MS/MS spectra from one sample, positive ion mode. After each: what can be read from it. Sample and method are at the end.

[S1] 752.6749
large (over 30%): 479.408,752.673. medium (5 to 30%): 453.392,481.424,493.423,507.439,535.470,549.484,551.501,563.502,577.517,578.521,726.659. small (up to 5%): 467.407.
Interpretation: Composition C46H90NO6+; not identified further. Likely class: Glycerolipids. It comes off at 9.6 min.
Annotated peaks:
453.392 = C28H53O4+
467.407 = C29H55O4+
479.408 = C30H55O4+
481.424 = C30H57O4+
493.423 = C31H57O4+
507.439 = C32H59O4+
535.470 = C34H63O4+
549.484 = C35H65O4+
551.501 = C35H67O4+
563.502 = C36H67O4+ loss of C10H23NO2
577.517 = C37H69O4+ loss of C9H21NO2
726.659 = C44H88NO6+ loss of C2H2
752.673 = C46H90NO6+ precursor

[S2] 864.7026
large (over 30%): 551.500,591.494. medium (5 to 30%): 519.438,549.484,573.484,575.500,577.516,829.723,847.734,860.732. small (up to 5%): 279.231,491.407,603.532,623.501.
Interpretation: Composition C53H95NNaO6+; not identified further. This ion alone may not settle the call. It comes off at 9.6 min.
Annotated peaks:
279.231 = C18H31O2+
591.494 = C35H68NaO5+

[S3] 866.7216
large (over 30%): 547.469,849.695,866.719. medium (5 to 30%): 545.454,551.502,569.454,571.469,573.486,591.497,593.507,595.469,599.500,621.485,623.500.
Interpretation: triacylglycerol; TG 52:7; C55H92O6; [M+NH4]+. It comes off at 9.6 min.
Annotated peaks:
545.454 = C35H61O4+
547.469 = C35H63O4+
551.502 = C35H67O4+
569.454 = C37H61O4+
571.469 = C37H63O4+
573.486 = C37H65O4+
591.497 = C37H67O5+
595.469 = C39H63O4+
599.500 = C39H67O4+
621.485 = C41H65O4+
623.500 = C41H67O4+
849.695 = C55H93O6+ loss of NH3
866.719 = C55H96NO6+ precursor

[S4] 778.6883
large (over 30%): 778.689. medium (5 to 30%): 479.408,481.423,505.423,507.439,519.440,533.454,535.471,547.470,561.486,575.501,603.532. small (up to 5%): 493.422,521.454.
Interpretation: Lipid: TG 45:2 (C48H88O6, [M+NH4]+). It comes off at 9.6 min.
Annotated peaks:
479.408 = C30H55O4+
481.423 = C30H57O4+
493.422 = C31H57O4+
505.423 = C32H57O4+
507.439 = C32H59O4+
519.440 = C33H59O4+
521.454 = C33H61O4+
533.454 = C34H61O4+
535.471 = C34H63O4+
547.470 = C35H63O4+
561.486 = C36H65O4+
575.501 = C37H67O4+
603.532 = C39H71O4+ loss of C9H21NO2
778.689 = C48H92NO6+ precursor

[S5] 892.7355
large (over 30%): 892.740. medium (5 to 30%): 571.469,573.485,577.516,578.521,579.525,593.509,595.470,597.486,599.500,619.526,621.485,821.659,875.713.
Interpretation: Lipid: TG 54:8 (C57H94O6, [M+NH4]+). It comes off at 9.7 min.
Annotated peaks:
571.469 = C37H63O4+
573.485 = C37H65O4+
577.516 = C37H69O4+
595.470 = C39H63O4+
597.486 = C39H65O4+
599.500 = C39H67O4+
619.526 = C39H71O5+
621.485 = C41H65O4+
875.713 = C57H95O6+ loss of NH3
892.740 = C57H98NO6+ precursor

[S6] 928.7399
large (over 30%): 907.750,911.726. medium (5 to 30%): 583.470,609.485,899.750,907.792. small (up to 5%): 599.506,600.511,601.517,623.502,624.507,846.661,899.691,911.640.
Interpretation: No confident match or formula. It comes off at 9.7 min.

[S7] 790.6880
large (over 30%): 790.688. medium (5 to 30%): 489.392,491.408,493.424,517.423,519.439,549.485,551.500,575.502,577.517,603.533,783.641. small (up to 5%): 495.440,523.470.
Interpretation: triacylglycerol; TG 46:3; C49H88O6; [M+NH4]+. It comes off at 9.7 min.
Annotated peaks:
489.392 = C31H53O4+
491.408 = C31H55O4+
493.424 = C31H57O4+
495.440 = C31H59O4+
517.423 = C33H57O4+
519.439 = C33H59O4+
523.470 = C33H63O4+
549.485 = C35H65O4+
551.500 = C35H67O4+
575.502 = C37H67O4+
577.517 = C37H69O4+
603.533 = C39H71O4+ loss of C10H21NO2
790.688 = C49H92NO6+ precursor

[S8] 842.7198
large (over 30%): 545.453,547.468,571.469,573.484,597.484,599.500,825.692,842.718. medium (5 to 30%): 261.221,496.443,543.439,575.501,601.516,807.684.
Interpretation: Lipid: TG 50:5 (C53H92O6, [M+NH4]+). Only the total of carbons and double bonds is known. It comes off at 9.7 min.
Annotated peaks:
261.221 = C18H29O+
543.439 = C35H59O4+
545.453 = C35H61O4+
571.469 = C37H63O4+
573.484 = C37H65O4+
575.501 = C37H67O4+
597.484 = C39H65O4+
599.500 = C39H67O4+
601.516 = C39H69O4+
807.684 = C53H91O5+ loss of H2O + NH3
825.692 = C53H93O6+ loss of NH3
842.718 = C53H96NO6+ precursor

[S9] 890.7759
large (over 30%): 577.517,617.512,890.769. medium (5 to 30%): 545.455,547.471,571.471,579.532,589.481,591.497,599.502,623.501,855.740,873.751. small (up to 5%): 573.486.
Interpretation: Tentative: TG 52:3;O (C55H100O7, [M+NH4]+). Class: triacylglycerol. It comes off at 9.7 min.
Annotated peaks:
577.517 = C37H69O4+
591.497 = C37H67O5+
617.512 = C39H69O5+
855.740 = C55H99O6+ loss of H2O + NH3
873.751 = C55H101O7+ loss of NH3

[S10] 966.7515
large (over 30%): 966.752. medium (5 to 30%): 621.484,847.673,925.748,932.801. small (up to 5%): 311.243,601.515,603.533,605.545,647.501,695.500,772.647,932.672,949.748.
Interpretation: triacylglycerol; TG 60:13; C63H96O6; [M+NH4]+. It comes off at 9.7 min.
Annotated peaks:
603.533 = C39H71O4+
621.484 = C41H65O4+
647.501 = C43H67O4+
695.500 = C47H67O4+
772.647 = C48H86NO6+ loss of C15H14
847.673 = C62H87O+ loss of CH13NO5
925.748 = C61H99NO5+•
949.748 = C63H99NO5+•
966.752 = C63H100NO6+ precursor

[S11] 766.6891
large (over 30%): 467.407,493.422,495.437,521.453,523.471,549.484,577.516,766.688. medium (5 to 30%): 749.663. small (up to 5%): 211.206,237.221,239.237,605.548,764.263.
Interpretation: Level 3: TG 44:1 | C47H88O6 | [M+NH4]+. It comes off at 9.7 min.
Annotated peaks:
467.407 = C29H55O4+
493.422 = C31H57O4+
523.471 = C33H63O4+
577.516 = C37H69O4+ loss of C10H23NO2
605.548 = C39H73O4+ loss of C8H19NO2
749.663 = C47H89O6+ loss of NH3
766.688 = C47H92NO6+ precursor

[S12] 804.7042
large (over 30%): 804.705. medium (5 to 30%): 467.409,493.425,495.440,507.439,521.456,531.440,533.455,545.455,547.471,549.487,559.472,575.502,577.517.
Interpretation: [M+NH4]+ of TG 47:3, C50H90O6 (rule-based lipid annotation). It comes off at 9.7 min.
Annotated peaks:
467.409 = C29H55O4+
493.425 = C31H57O4+
495.440 = C31H59O4+
507.439 = C32H59O4+
521.456 = C33H61O4+
531.440 = C34H59O4+
533.455 = C34H61O4+
545.455 = C35H61O4+
547.471 = C35H63O4+
549.487 = C35H65O4+
559.472 = C36H63O4+
575.502 = C37H67O4+
577.517 = C37H69O4+
804.705 = C50H94NO6+ precursor

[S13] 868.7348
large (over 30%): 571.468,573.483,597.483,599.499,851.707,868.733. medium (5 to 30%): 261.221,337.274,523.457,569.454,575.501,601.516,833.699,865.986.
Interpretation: triacylglycerol; TG 52:6; C55H94O6; [M+NH4]+. Sum composition; the individual chains are not resolved. It comes off at 9.7 min.
Annotated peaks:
261.221 = C18H29O+
337.274 = C21H37O3+
569.454 = C37H61O4+
575.501 = C37H67O4+
601.516 = C39H69O4+
833.699 = C55H93O5+ loss of H2O + NH3
851.707 = C55H95O6+ loss of NH3
868.733 = C55H98NO6+ precursor

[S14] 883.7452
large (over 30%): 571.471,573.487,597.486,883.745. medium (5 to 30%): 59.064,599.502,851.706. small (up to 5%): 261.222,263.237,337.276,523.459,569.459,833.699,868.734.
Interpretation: Composition C55H99N2O6+; not identified further. This ion alone may not settle the call. It comes off at 9.7 min.
Annotated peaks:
261.222 = C18H29O+
571.471 = C37H63O4+
573.487 = C37H65O4+
883.745 = C55H99N2O6+ precursor

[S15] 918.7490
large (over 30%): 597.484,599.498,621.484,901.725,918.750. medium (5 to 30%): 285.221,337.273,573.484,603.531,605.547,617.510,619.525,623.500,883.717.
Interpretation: triacylglycerol; TG 56:9; C59H96O6; [M+NH4]+. It comes off at 9.8 min.
Annotated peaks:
285.221 = C20H29O+
337.273 = C21H37O3+
573.484 = C37H65O4+
603.531 = C39H71O4+
605.547 = C39H73O4+
617.510 = C39H69O5+
621.484 = C41H65O4+
623.500 = C41H67O4+
883.717 = C59H95O5+ loss of H2O + NH3
901.725 = C59H97O6+ loss of NH3
918.750 = C59H100NO6+ precursor

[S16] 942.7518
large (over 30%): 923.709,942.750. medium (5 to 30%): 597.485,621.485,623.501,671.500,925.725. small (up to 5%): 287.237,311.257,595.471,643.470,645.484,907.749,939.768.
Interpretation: Level 3: TG 58:11 | C61H96O6 | [M+NH4]+. It comes off at 9.8 min.
Annotated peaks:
287.237 = C20H31O+
311.257 = C19H35O3+
595.471 = C39H63O4+
597.485 = C39H65O4+
621.485 = C41H65O4+
623.501 = C41H67O4+
643.470 = C43H63O4+
645.484 = C43H65O4+
671.500 = C45H67O4+
925.725 = C61H97O6+ loss of NH3
942.750 = C61H100NO6+ precursor

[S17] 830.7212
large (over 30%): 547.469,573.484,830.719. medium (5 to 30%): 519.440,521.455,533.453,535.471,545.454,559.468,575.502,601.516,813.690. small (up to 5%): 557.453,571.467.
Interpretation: Level 3: TG 49:4 | C52H92O6 | [M+NH4]+. It comes off at 9.8 min.
Annotated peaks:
519.440 = C33H59O4+
521.455 = C33H61O4+
533.453 = C34H61O4+
535.471 = C34H63O4+
545.454 = C35H61O4+
547.469 = C35H63O4+
557.453 = C36H61O4+
575.502 = C37H67O4+
601.516 = C39H69O4+
830.719 = C52H96NO6+ precursor

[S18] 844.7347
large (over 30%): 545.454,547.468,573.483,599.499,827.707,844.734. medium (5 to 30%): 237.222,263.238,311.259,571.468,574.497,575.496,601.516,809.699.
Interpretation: triacylglycerol; TG 50:4; C53H94O6; [M+NH4]+. It comes off at 9.9 min.
Annotated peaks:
237.222 = C16H29O+
263.238 = C18H31O+
311.259 = C19H35O3+
545.454 = C35H61O4+
574.497 = C37H66O4+•
601.516 = C39H69O4+
809.699 = C53H93O5+ loss of H2O + NH3
827.707 = C53H95O6+ loss of NH3
844.734 = C53H98NO6+ precursor

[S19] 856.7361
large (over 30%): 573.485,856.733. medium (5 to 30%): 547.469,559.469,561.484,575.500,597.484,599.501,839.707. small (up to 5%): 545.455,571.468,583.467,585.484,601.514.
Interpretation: Level 3: TG 51:5 | C54H94O6 | [M+NH4]+. Sum composition; the individual chains are not resolved. It comes off at 9.9 min.
Annotated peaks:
545.455 = C35H61O4+
547.469 = C35H63O4+
559.469 = C36H63O4+
561.484 = C36H65O4+
573.485 = C37H65O4+
575.500 = C37H67O4+
585.484 = C38H65O4+
597.484 = C39H65O4+
599.501 = C39H67O4+
839.707 = C54H95O6+ loss of NH3
856.733 = C54H98NO6+ precursor

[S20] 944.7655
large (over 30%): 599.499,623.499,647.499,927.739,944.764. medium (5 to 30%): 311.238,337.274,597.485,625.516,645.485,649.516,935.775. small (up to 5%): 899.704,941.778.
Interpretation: [M+NH4]+ of TG 58:10, C61H98O6 (rule-based lipid annotation). It comes off at 9.9 min.
Annotated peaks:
311.238 = C22H31O+
337.274 = C21H37O3+
597.485 = C39H65O4+
623.499 = C41H67O4+
625.516 = C41H69O4+
645.485 = C43H65O4+
647.499 = C43H67O4+
649.516 = C43H69O4+
927.739 = C61H99O6+ loss of NH3
944.764 = C61H102NO6+ precursor

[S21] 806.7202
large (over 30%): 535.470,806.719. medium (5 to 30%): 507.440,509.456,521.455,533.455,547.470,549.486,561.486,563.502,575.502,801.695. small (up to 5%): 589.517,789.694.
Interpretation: [M+NH4]+ of TG 47:2, C50H92O6 (rule-based lipid annotation). It comes off at 9.9 min.
Annotated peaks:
507.440 = C32H59O4+
509.456 = C32H61O4+
521.455 = C33H61O4+
533.455 = C34H61O4+
535.470 = C34H63O4+
547.470 = C35H63O4+
549.486 = C35H65O4+
561.486 = C36H65O4+
563.502 = C36H67O4+
575.502 = C37H67O4+
589.517 = C38H69O4+
789.694 = C50H93O6+ loss of NH3
806.719 = C50H96NO6+ precursor

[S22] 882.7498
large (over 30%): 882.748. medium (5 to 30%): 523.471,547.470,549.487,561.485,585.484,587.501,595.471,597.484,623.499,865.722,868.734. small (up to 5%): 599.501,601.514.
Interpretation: Composition C56H100NO6+; not identified further. Likely class: Glycerolipids. It comes off at 9.9 min.
Annotated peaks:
523.471 = C33H63O4+
547.470 = C35H63O4+
549.487 = C35H65O4+
561.485 = C36H65O4+
585.484 = C38H65O4+
587.501 = C38H67O4+
595.471 = C39H63O4+
597.484 = C39H65O4+
599.501 = C39H67O4+
865.722 = C56H97O6+ loss of NH3
868.734 = C55H98NO6+ loss of CH2
882.748 = C56H100NO6+ precursor

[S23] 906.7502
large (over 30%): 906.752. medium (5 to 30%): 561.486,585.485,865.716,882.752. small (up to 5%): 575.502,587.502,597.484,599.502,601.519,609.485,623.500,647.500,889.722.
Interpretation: Composition C58H100NO6+; not identified further. Likely class: Glycerolipids. It comes off at 9.9 min.
Annotated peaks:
561.486 = C36H65O4+
575.502 = C37H67O4+
585.485 = C38H65O4+
587.502 = C38H67O4+
597.484 = C39H65O4+
599.502 = C39H67O4+
601.519 = C39H69O4+
609.485 = C40H65O4+
623.500 = C41H67O4+
647.500 = C43H67O4+
865.716 = C55H95NO6+•
889.722 = C58H97O6+ loss of NH3
906.752 = C58H100NO6+ precursor

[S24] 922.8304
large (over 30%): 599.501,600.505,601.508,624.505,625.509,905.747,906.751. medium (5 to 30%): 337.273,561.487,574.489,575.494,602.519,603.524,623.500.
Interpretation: Unassigned. It comes off at 9.9 min.

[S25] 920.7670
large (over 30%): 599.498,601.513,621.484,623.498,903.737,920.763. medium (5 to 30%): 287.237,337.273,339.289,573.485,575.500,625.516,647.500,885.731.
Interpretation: Lipid: TG 56:8 (C59H98O6, [M+NH4]+). It comes off at 10.0 min.
Annotated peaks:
287.237 = C20H31O+
337.273 = C21H37O3+
339.289 = C21H39O3+
573.485 = C37H65O4+
575.500 = C37H67O4+
621.484 = C41H65O4+
625.516 = C41H69O4+
647.500 = C43H67O4+
885.731 = C59H97O5+ loss of H2O + NH3
920.763 = C59H102NO6+ precursor

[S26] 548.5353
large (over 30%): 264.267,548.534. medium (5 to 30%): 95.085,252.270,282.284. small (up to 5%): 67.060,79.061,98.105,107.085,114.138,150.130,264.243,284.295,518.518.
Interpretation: Composition C36H70NO2+; not identified further. Likely class: Sphingolipids. It comes off at 10.0 min.
Annotated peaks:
95.085 = C7H11+
252.270 = C17H34N+
264.267 = C18H34N+
548.534 = C36H70NO2+ precursor

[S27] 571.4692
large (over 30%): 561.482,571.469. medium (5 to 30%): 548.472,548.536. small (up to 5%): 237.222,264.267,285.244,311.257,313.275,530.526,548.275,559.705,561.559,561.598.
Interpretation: Unknown. It comes off at 10.0 min.

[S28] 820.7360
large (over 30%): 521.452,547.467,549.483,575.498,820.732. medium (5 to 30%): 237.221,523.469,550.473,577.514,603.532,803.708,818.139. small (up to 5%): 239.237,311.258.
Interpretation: Lipid: TG 48:2 (C51H94O6, [M+NH4]+). It comes off at 10.0 min.
Annotated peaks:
237.221 = C16H29O+
523.469 = C33H63O4+
603.532 = C39H71O4+
803.708 = C51H95O6+ loss of NH3
820.732 = C51H98NO6+ precursor

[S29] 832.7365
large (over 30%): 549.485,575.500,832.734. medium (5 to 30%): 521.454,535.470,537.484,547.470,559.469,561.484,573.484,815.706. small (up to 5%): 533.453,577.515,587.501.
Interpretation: Level 3: TG 49:3 | C52H94O6 | [M+NH4]+. It comes off at 10.0 min.
Annotated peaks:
521.454 = C33H61O4+
533.453 = C34H61O4+
535.470 = C34H63O4+
537.484 = C34H65O4+
547.470 = C35H63O4+
549.485 = C35H65O4+
559.469 = C36H63O4+
561.484 = C36H65O4+
573.484 = C37H65O4+
575.500 = C37H67O4+
577.515 = C37H69O4+
587.501 = C38H67O4+
832.734 = C52H98NO6+ precursor

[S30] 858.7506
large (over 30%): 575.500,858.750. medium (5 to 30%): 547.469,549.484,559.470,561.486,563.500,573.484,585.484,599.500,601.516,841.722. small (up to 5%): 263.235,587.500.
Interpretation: Level 3: TG 51:4 | C54H96O6 | [M+NH4]+. Only the total of carbons and double bonds is known. It comes off at 10.1 min.
Annotated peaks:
547.469 = C35H63O4+
549.484 = C35H65O4+
559.470 = C36H63O4+
561.486 = C36H65O4+
563.500 = C36H67O4+
573.484 = C37H65O4+
575.500 = C37H67O4+
585.484 = C38H65O4+
587.500 = C38H67O4+
599.500 = C39H67O4+
601.516 = C39H69O4+
841.722 = C54H97O6+ loss of NH3
858.750 = C54H100NO6+ precursor

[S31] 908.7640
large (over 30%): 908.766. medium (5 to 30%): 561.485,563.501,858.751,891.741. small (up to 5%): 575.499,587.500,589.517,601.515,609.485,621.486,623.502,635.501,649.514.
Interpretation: Composition C58H102NO6+; not identified further. Likely class: Glycerolipids. It comes off at 10.1 min.
Annotated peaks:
561.485 = C36H65O4+
563.501 = C36H67O4+
587.500 = C38H67O4+
589.517 = C38H69O4+
609.485 = C40H65O4+
621.486 = C41H65O4+
623.502 = C41H67O4+
635.501 = C42H67O4+
858.751 = C54H100NO6+ loss of C4H2
891.741 = C58H99O6+ loss of NH3
908.766 = C58H102NO6+ precursor

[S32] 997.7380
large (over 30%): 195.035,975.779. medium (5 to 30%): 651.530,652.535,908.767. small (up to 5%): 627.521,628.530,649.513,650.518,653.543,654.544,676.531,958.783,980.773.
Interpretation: Unknown. It comes off at 10.1 min.

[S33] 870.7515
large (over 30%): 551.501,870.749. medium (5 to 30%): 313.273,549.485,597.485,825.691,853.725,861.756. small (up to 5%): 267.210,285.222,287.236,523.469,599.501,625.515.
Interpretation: [M+NH4]+ of TG 52:5, C55H96O6 (rule-based lipid annotation). It comes off at 10.1 min.
Annotated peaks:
267.210 = C20H27+
285.222 = C20H29O+
287.236 = C20H31O+
313.273 = C19H37O3+
523.469 = C33H63O4+
549.485 = C35H65O4+
551.501 = C35H67O4+
597.485 = C39H65O4+
599.501 = C39H67O4+
625.515 = C41H69O4+
825.691 = C53H93O6+ loss of C2H7N
853.725 = C55H97O6+ loss of NH3
870.749 = C55H100NO6+ precursor

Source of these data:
Species: Rattus norvegicus
Preparation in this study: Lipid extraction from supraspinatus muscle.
Sample: health: rotator cuff tear; time: 60 days after surgery; material: supraspinatus muscle; setting: right shoulder
Title: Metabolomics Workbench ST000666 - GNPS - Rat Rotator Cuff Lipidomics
